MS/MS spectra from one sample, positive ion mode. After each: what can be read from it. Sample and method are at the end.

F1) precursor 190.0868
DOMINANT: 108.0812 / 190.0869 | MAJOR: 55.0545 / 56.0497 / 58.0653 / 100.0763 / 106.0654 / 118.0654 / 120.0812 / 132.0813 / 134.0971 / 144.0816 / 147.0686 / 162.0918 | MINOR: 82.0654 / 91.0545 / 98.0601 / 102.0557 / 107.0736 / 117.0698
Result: Composition C11H12NO2+; not identified further. (p = 1.00). Energy setting: 60.
Fragment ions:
- m/z 55.0545 C4H7+
- m/z 56.0497 C3H6N+
- m/z 58.0653 C3H8N+
- m/z 82.0654 C5H8N+
- m/z 91.0545 C7H7+ loss of C4H5NO2
- m/z 98.0601 C5H8NO+ loss of C6H4O
- m/z 102.0557 C4H8NO2+ loss of C7H4
- m/z 106.0654 C7H8N+ loss of C4H4O2
- m/z 107.0736 C7H9N+•
- m/z 108.0812 C7H10N+ loss of C4H2O2
- m/z 117.0698 C9H9+ loss of C2H3NO2
- m/z 118.0654 C8H8N+ loss of C3H4O2
- m/z 120.0812 C8H10N+ loss of C3H2O2
- m/z 132.0813 C9H10N+ loss of C2H2O2
- m/z 134.0971 C9H12N+ loss of C2O2
- m/z 144.0816 C10H10N+ loss of CH2O2
- m/z 147.0686 C9H9NO+•
- m/z 162.0918 C10H12NO+ loss of CO
- m/z 190.0869 C11H12NO2+ (precursor)

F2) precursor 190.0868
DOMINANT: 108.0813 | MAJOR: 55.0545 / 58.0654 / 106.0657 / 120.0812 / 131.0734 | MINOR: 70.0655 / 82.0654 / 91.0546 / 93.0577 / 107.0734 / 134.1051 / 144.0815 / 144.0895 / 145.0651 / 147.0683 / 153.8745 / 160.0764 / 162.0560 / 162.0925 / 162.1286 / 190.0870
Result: Composition C11H12NO2+; not identified further. (p = 0.94). Energy setting: 60.
Structure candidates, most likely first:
- 1-(4-Methylphenyl)pyrrolidine-2,5-dione, Cc1ccc(N2C(=O)CCC2=O)cc1 as [M+H]+ (30%)
- 3-[N-(4-methylphenyl)carbamoyl]propanoic acid, Cc1ccc(NC(=O)CCC(=O)O)cc1 as [M+H-H2O]+ (5%)
- other (65%)
Fragment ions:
- m/z 55.0545 C4H7+
- m/z 58.0654 C3H8N+
- m/z 70.0655 C4H8N+
- m/z 82.0654 C5H8N+
- m/z 91.0546 C7H7+ loss of C4H5NO2
- m/z 93.0577 C6H7N+•
- m/z 106.0657 C7H8N+ loss of C4H4O2
- m/z 107.0734 C7H9N+•
- m/z 108.0813 C7H10N+ loss of C4H2O2
- m/z 120.0812 C8H10N+ loss of C3H2O2
- m/z 131.0734 C9H9N+•
- m/z 144.0815 C10H10N+ loss of CH2O2
- m/z 145.0651 C10H9O+ loss of CH3NO
- m/z 147.0683 C9H9NO+•
- m/z 160.0764 C10H10NO+ loss of CH2O
- m/z 162.0560 C9H8NO2+ loss of C2H4
- m/z 162.0925 C10H12NO+ loss of CO
- m/z 190.0870 C11H12NO2+ (precursor)

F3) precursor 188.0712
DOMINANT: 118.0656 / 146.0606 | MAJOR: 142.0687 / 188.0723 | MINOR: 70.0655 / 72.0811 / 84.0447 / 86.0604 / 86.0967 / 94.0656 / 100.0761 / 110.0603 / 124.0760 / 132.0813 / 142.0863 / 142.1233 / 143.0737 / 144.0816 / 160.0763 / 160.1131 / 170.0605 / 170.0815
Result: Composition C11H10NO2+; not identified further. (p = 1.00). Energy setting: 50.
Fragment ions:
- m/z 84.0447 C4H6NO+
- m/z 118.0656 C8H8N+ loss of C3H2O2
- m/z 132.0813 C9H10N+ loss of C2O2
- m/z 143.0737 C10H9N+•
- m/z 144.0816 C10H10N+ loss of CO2
- m/z 146.0606 C9H8NO+ loss of C2H2O
- m/z 160.0763 C10H10NO+ loss of CO
- m/z 170.0605 C11H8NO+ loss of H2O
- m/z 188.0723 C11H10NO2+ (precursor)

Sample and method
Instrument: Thermo Orbitrap Exploris 480
This injection: clinical group: ME/CFS patient; extract: 50% methanol, C18 solid phase extraction; material: feces; condition: MECFS; sample source: Fecal sample; chromatography: Reversed phase; CORTECS UPLC T3 (50 x 2.1mm, 1.6um)
Data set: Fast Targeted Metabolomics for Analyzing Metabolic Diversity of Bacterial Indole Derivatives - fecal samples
